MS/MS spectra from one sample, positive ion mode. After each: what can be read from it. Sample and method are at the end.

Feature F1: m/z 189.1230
**big peaks** 86.0957 [C5H12N+] 132.1013 [C6H14NO2+ (loss of C2H3NO)] 143.1171 [C7H15N2O+ (loss of CH2O2)]
**mid-size peaks** 189.1234 [C8H17N2O3+ (precursor)]
**small peaks** 87.0988 120.0803 133.1044 144.1198 171.1134
-> C8H17N2O3+; most likely C8H16N2O3 as [M+H]+. No structure assigned. Class: Carboxylic acids and derivatives. Elutes at 34 s.
Possible structures for C8H16N2O3 [M+H]+ (probability): Gly-Ile, CCC(C)C(NC(=O)CN)C(=O)O: 0.15; Gly-Leu, CC(C)CC(NC(=O)CN)C(=O)O: 0.12; none of these: 0.73

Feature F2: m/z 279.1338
**big peaks** 116.0700 [C5H10NO2+ (*N1CCCC1C(=O)O)] 136.0753 [C8H10NO+ tyrosine immonium]
**mid-size peaks** 91.0530 [C7H7+ benzyl/tropylium] 119.0483 [C8H7O+] 279.1343 [C14H19N2O4+ (precursor)]
**small peaks** 84.0816 [C5H10N+] 114.0556 [C5H8NO2+ (*N1CCCC1C(=O)O)] 117.0738 120.0798 [C8H10N+ phenylalanine immonium] 129.1010 137.0785 147.0443 [C9H7O2+] 262.1042
-> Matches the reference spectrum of tyrosyl-proline. Formula C14H18N2O4, ion [M+H]+, structure NC(Cc1ccc(O)cc1)C(=O)N1CCCC1C(=O)O. Class: Carboxylic acids and derivatives. Elutes at 42 s.

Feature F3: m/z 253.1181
**big peaks** 120.0803 [C8H10N+] 166.0863 [C9H12NO2+ (loss of C3H5NO2)]
**mid-size peaks** 175.1232 207.1123 [C11H15N2O2+ (loss of CH2O2)] 253.1165 [C12H17N2O4+ (precursor)]
**small peaks** 84.0807 [C5H10N+] 103.0571 110.0692 121.0825 148.1128 167.0905 176.1097 235.1068 [C12H15N2O3+ (loss of H2O)]
-> Tentative: Ser-phe (C12H16N2O4, [M+H]+), O=C(NC(Cc1ccccc1)C(=O)O)C(N)CO, or a close isomer. Class: Carboxylic acids and derivatives. Elutes at 44 s.

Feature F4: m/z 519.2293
**big peaks** 215.1378 [C10H19N2O3+] 259.0923 [C10H15N2O6+] 277.1019 [C10H17N2O7+]
**mid-size peaks** 84.0442 [C4H6NO+] 86.0958 [C5H12N+] 102.0547 [C4H8NO2+] 130.0494 [C5H8NO3+] 148.0595 [C5H10NO4+] 197.1278 [C10H17N2O2+] 216.1425 225.1227 [C11H17N2O3+] 241.0824 [C10H13N2O5+] 243.1326 [C11H19N2O4+] 260.0948 354.1661 [C16H24N3O6+] 372.1765 [C16H26N3O7+] 519.2300 [C21H35N4O11+ (precursor)]
**small peaks** 110.0713 129.0639 129.1023 141.0637 152.1071 170.1160 [C9H16NO2+] 195.0777 226.1235 244.1357 278.1061 303.1418 [C14H23O7+] 326.1726 [C20H24NO3+] 355.1674 373.1784 390.1869 [C16H28N3O8+] 437.1992 501.2198 516.2622 517.2683
-> C21H35N4O11+; most likely C21H34N4O11 as [M+H]+. No structure assigned. Class: Polypeptides. Elutes at 44 s.
Possible structures for C21H34N4O11 [M+H]+ (probability): CC(C)CC(NC(=O)C(N)CCC(=O)O)C(=O)NC(CCC(=O)O)C(=O)NC(CCC(=O)O)C(=O)O (in silico): 0.15; none of these: 0.85

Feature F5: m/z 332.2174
**big peaks** 86.0959 [C5H12N+] 185.1643 [C10H21N2O+]
**mid-size peaks** 84.0812 [C5H10N+] 120.0652 [C4H10NO3+] 186.1664 213.1599 [C11H21N2O2+] 219.1320 [C9H19N2O4+]
**small peaks** 84.0431 87.0989 88.0386 101.0720 102.0525 104.0735 112.0741 116.0695 118.0892 129.0999 157.1037 157.1311 166.0836 167.0889 175.1096 183.1115 183.1478 186.1228 199.1779 200.1049 [C13H14NO+] 201.1241 [C9H17N2O3+] 213.0886 214.1632 215.1384 [C10H19N2O3+] 220.1331 227.1765 232.1284 [C9H18N3O4+] 243.1342 [C11H19N2O4+ (loss of C4H11NO)] 314.2075 [C15H28N3O4+ (loss of H2O)]
-> C15H30N3O5+; most likely C15H29N3O5 as [M+H]+. No structure assigned. Elutes at 45 s.
Possible structures for C15H29N3O5 [M+H]+ (probability): Leu-Val-Thr, CC(C)CC(N)C(=O)NC(C(=O)NC(C(=O)O)C(C)O)C(C)C: 0.09; Val-Leu-Thr, CC(C)CC(NC(=O)C(N)C(C)C)C(=O)NC(C(=O)O)C(C)O: 0.05; Ile-Val-Thr, CCC(C)C(N)C(=O)NC(C(=O)NC(C(=O)O)C(C)O)C(C)C: 0.04; none of these: 0.82

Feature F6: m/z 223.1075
**big peaks** 120.0805 [C8H10N+ phenylalanine immonium] 166.0856 [C9H12NO2+ (*NC(Cc1ccccc1)C(=O)O)]
**mid-size peaks** 177.1016 [C10H13N2O+ (loss of CH2O2)]
**small peaks** 121.0835 131.0488 [C9H7O+ (loss of C2H8N2O2)] 167.0891 223.1066 [C11H15N2O3+ (precursor)]
-> Glycyl-L-phenylalanine, C11H14N2O3, [M+H]+, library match (level 2). SMILES NCC(=O)NC(Cc1ccccc1)C(=O)O. Belongs to Organic acids and derivatives / Carboxylic acids and derivatives. Elutes at 45 s.

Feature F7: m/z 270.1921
**big peaks** 211.1441 [C11H19N2O2+ (loss of CH5N3)] 270.1916 [C12H24N5O2+ (precursor)]
**mid-size peaks** 183.1486 [C10H19N2O+ (loss of C2H5N3O)]
**small peaks** 85.0395 86.0958 [C5H12N+] 98.0592 [C5H8NO+] 110.0604 112.0852 113.1058 [C6H13N2+] 129.1007 138.1277 [C9H16N+] 141.1019 [C7H13N2O+] 166.1222 [C10H16NO+] 169.0955 184.1525 212.1473 228.1714 253.1624
-> C12H24N5O2+; most likely C12H23N5O2 as [M+H]+. No structure assigned. Class: Carboxylic acids and derivatives. Elutes at 47 s.
Possible structures for C12H23N5O2 [M+H]+ (probability): cyclo(L-Leu-Arg), CC(C)CC1NC(=O)C(CCCNC(=N)N)NC1=O: 0.44; CCC(C)C1NC(=O)C(CCCNC(=N)N)NC1=O (in silico): 0.07; none of these: 0.49

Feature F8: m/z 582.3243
**big peaks** 582.3251 [C26H44N7O8+ (precursor)]
**mid-size peaks** 129.1016 [C6H13N2O+]
**small peaks** 84.0451 [C4H6NO+] 84.0804 [C5H10N+] 129.0650 [C5H9N2O2+] 130.1039 139.0867 167.0804 195.0777 195.1130 [C10H15N2O2+] 202.0827 215.1390 [C10H19N2O3+] 216.1407 222.1244 223.1088 239.1485 240.0963 [C10H14N3O4+] 240.1345 241.1365 316.1870 343.2317 [C16H31N4O4+] 351.1702 368.1924 [C16H26N5O5+] 369.2019 465.2432 536.3198 564.3149
-> C26H44N7O8+; most likely C26H43N7O8 as [M+H]+. No structure assigned. Class: Polypeptides. Elutes at 49 s.

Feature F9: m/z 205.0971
**big peaks** 188.0704 [C11H10NO2+ (loss of NH3)]
**mid-size peaks** 118.0645 [C8H8N+ (loss of C3H5NO2)] 146.0595 [C9H8NO+ (loss of C2H5NO)] 189.0741
**small peaks** 115.0538 [C9H7+ (loss of C2H6N2O2)] 117.0575 130.0648 [C9H8N+ (loss of C2H5NO2)] 132.0807 [C9H10N+ (loss of C2H3NO2)] 142.0648 [C10H8N+ (loss of CH5NO2)] 143.0726 144.0797 [C10H10N+ (loss of CH3NO2)] 147.0629 159.0917 [C10H11N2+ (loss of CH2O2)] 170.0592 [C11H8NO+ (loss of H2O + NH3)] 205.0965 [C11H13N2O2+ (precursor)]
-> Tryptophan, C11H12N2O2, [M+H]+, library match (level 2). SMILES NC(Cc1c[nH]c2ccccc12)C(=O)O The spectrum does not separate it from O=C(O)CNCc1c[nH]c2ccccc12. Belongs to Organoheterocyclic compounds > Indoles and derivatives. Elutes at 50 s.

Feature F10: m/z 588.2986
**big peaks** 187.1070 [C8H15N2O3+] 202.0819 285.1184 303.1299 [C11H19N4O6+] 384.1866 402.1987
**mid-size peaks** 115.0493 [C4H7N2O2+] 157.0616 [C9H7N3+•] 185.0542 [C7H9N2O4+] 198.0872 [C8H12N3O3+] 268.0937 374.2016 385.1888 403.1985
**small peaks** 129.1035 155.0825 167.0464 171.0757 173.1309 174.0860 [C6H12N3O3+] 181.0575 188.1104 240.0960 250.0830 251.0645 257.1239 259.1007 275.1361 286.1198 286.1758 304.1335 356.1938 [C15H26N5O5+] 358.1669 366.1735 586.2906 588.2996 [C24H42N7O10+ (precursor)]
-> C24H42N7O10+; most likely C24H41N7O10 as [M+H]+. No structure assigned. Class: Carboxylic acids and derivatives. Elutes at 50 s.

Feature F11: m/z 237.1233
**big peaks** 120.0799 [C8H10N+] 166.0866 [C9H12NO2+ (loss of C3H5NO)]
**mid-size peaks** 237.1248 [C12H17N2O3+ (precursor)]
**small peaks** 84.0796 86.0963 103.0530 121.0835 129.1023 167.0897 191.1187
-> C12H17N2O3+; most likely C12H16N2O3 as [M+H]+. No structure assigned. Class: Carboxylic acids and derivatives. Elutes at 51 s.
Possible structures for C12H16N2O3 [M+H]+ (probability): Ala-phe, CC(N)C(=O)NC(Cc1ccccc1)C(=O)O: 0.30; none of these: 0.70

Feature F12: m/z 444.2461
**big peaks** 244.1298
**mid-size peaks** 147.0764 [C5H11N2O3+] 173.1288 [C8H17N2O2+] 230.1134 [C9H16N3O4+]
**small peaks** 86.0961 [C5H12N+] 130.0506 [C5H8NO3+] 201.1239 227.1021 245.1324
-> C19H34N5O7+; most likely C19H33N5O7 as [M+H]+. No structure assigned. Elutes at 53 s.
Possible structures for C19H33N5O7 [M+H]+ (probability): CCC(C)C(NC(=O)C(N)CO)C(=O)N1CCCC1C(=O)NC(CCC(N)=O)C(=O)O (in silico): 0.13; CC(C)CC(NC(=O)C(N)CO)C(=O)N1CCCC1C(=O)NC(CCC(N)=O)C(=O)O (in silico): 0.06; none of these: 0.81

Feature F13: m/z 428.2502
**big peaks** 244.1293
**mid-size peaks** 147.0759 [C5H11N2O3+] 245.1322
**small peaks** 86.0953 [C5H12N+] 130.0489 [C5H8NO3+] 157.1332 [C8H17N2O+] 227.1001
-> C19H34N5O6+; most likely C19H33N5O6 as [M+H]+. No structure assigned. Class: Polypeptides. Elutes at 57 s.
Possible structures for C19H33N5O6 [M+H]+ (probability): CCC(C)C(NC(=O)C(C)N)C(=O)N1CCCC1C(=O)NC(CCC(N)=O)C(=O)O (in silico): 0.14; CC(C)CC(NC(=O)C(C)N)C(=O)N1CCCC1C(=O)NC(CCC(N)=O)C(=O)O (in silico): 0.09; none of these: 0.77

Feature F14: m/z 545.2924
**big peaks** 215.1388 [C10H19N2O3+] 230.1135 [C9H16N3O4+] 331.1625 [C15H25NO7+•]
**mid-size peaks** 119.0805 [C4H11N2O2+] 140.0695 [C7H10NO2+] 298.1759 [C14H24N3O4+] 316.1872 375.1476 [C14H23N4O8+] 527.2803 [C23H39N6O8+ (loss of H2O)]
**small peaks** 84.0821 86.0612 129.0656 [C5H9N2O2+] 129.1046 143.0806 [C6H11N2O2+] 155.0862 171.0789 [C12H11O+] 178.0453 [C4H8N3O5+] 186.0899 [C12H12NO+] 195.0744 202.1141 212.1050 213.0880 [C10H9N6+] 216.1376 [C14H18NO+] 217.1450 225.0867 231.1121 [C13H15N2O2+] 242.1126 [C10H16N3O4+] 285.1600 299.1427 303.1648 [C12H23N4O5+] 317.1940 332.1615 412.2159 528.2819 543.2852 545.2846 [C23H41N6O9+ (precursor)]
-> C23H41N6O9+; most likely C23H40N6O9 as [M+H]+. No structure assigned. Class: Carboxylic acids and derivatives. Elutes at 61 s.
Possible structures for C23H40N6O9 [M+H]+ (probability): CC(C)C(NC(=O)C1CCCN1C(=O)C(NC(=O)C(CCC(N)=O)NC(=O)C(N)C(C)O)C(C)O)C(=O)O (in silico): 0.22; none of these: 0.78

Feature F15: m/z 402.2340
**big peaks** 86.0956 [C5H12N+] 133.0602 [C4H9N2O3+] 171.1126 [C8H15N2O2+] 232.1287 [C9H18N3O4+] 270.1813 [C13H24N3O3+]
**mid-size peaks** 129.1015 [C6H13N2O+] 225.1592 [C12H21N2O2+] 242.1855 [C12H24N3O2+] 289.1514 402.2359 [C17H32N5O6+ (precursor)]
**small peaks** 86.0608 87.0551 [C3H7N2O+] 87.0967 88.0383 [C3H6NO2+] 110.0681 114.0617 127.0833 128.0695 134.0585 [C8H8NO+] 141.0677 143.0801 143.1188 155.0814 [C7H11N2O2+] 157.0916 172.1143 204.1320 212.0988 215.1026 [C9H15N2O4+] 242.1100 271.1829 272.1205 290.1482 297.1910 [C14H25N4O3+] 384.2216 385.2079 [C17H29N4O6+ (loss of NH3)] 400.2443
-> C17H32N5O6+; most likely C17H31N5O6 as [M+H]+. No structure assigned. Class: Polypeptides. Elutes at 61 s.
Possible structures for C17H31N5O6 [M+H]+ (probability): CCC(C)C(N)C(=O)NCC(=O)NC(C(=O)NC(CC(N)=O)C(=O)O)C(C)C (in silico): 0.07; CC(C)CC(N)C(=O)NCC(=O)NC(C(=O)NC(CC(N)=O)C(=O)O)C(C)C (in silico): 0.05; none of these: 0.88

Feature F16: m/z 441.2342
**big peaks** 169.1337 [C9H17N2O+] 227.1020 [C10H15N2O4+] 326.1695 [C15H24N3O5+] 441.2361 [C20H33N4O7+ (precursor)]
**mid-size peaks** 84.0807 [C5H10N+] 86.0595 [C4H8NO+] 116.0687 129.1030 197.1288 [C10H17N2O2+] 230.1133 [C9H16N3O4+] 244.1270 [C10H18N3O4+] 245.1122 [C10H17N2O5+] 327.1753
**small peaks** 84.0474 86.0936 102.0530 110.0723 125.0733 127.0869 [C6H11N2O+] 143.0843 [C11H11+] 159.0756 [C6H11N2O3+] 166.0538 170.1362 171.0773 173.1273 [C8H17N2O2+] 181.0946 203.1060 [C13H15O2+] 209.0927 [C10H13N2O3+] 226.1190 228.1083 229.1166 [C10H17N2O4+] 229.1559 247.1314 [C15H19O3+] 328.1513 344.1760 345.1758 [C14H25N4O6+ (loss of C6H8O)]
-> C20H33N4O7+; most likely C20H32N4O7 as [M+H]+. No structure assigned. Elutes at 62 s.
Possible structures for C20H32N4O7 [M+H]+ (probability): CC(C)C(NC(=O)C1CCCN1)C(=O)NC(CCC(=O)O)C(=O)N1CCCC1C(=O)O (in silico): 0.14; none of these: 0.86

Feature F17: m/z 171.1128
**big peaks** 171.1125 [C8H15N2O2+ (precursor)]
**mid-size peaks** 86.0967 [C5H12N+ (loss of C3H3NO2)] 114.0900 [C6H12NO+ (loss of C2H3NO)] 115.0515 126.0916 [C7H12NO+ (loss of CH3NO)]
**small peaks** 95.0585 98.0584 [C5H8NO+ (loss of C3H7NO)] 115.0944 117.9458 129.0619 130.0085 132.0054 135.0474 135.0701 142.0165 143.1256 155.0132
-> C8H15N2O2+; most likely C8H14N2O2 as [M+H]+. No structure assigned. Class: Carboxylic acids and derivatives. Elutes at 64 s.
Possible structures for C8H14N2O2 [M+H]+ (probability): Levetiracetam, CCC(C(N)=O)N1CCCC1=O: 0.34; 1-butylpiperazine-2,5-dione, CCCCN1CC(=O)NCC1=O: 0.04; none of these: 0.62

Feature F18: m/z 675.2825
**big peaks** 332.1449 [C13H22N3O7+]
**mid-size peaks** 245.0768 333.1473 675.2827
**small peaks** 157.0970 [C7H13N2O2+] 181.0601 185.0907 [C8H13N2O3+] 199.0699 [C8H11N2O4+] 217.0808 227.0646 [C9H11N2O5+] 235.0895 314.1342 344.1423 431.2069
-> C27H43N6O14+; most likely C27H42N6O14 as [M+H]+. No structure assigned. Class: Polypeptides. Elutes at 66 s.

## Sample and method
Source given for the study: Homo sapiens
Mass spectrometer: maXis
Study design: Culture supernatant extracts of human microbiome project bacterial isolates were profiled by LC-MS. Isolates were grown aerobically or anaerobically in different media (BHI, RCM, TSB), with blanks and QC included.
Material: culture supernatant
Medium: reinforced clostridial medium
Strain: Streptococcus sp. BS29a
Setting: aerobic
Extract: SPE, 100% methanol elution
Method: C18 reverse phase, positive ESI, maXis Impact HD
Data set: HMP cultures full set
MassIVE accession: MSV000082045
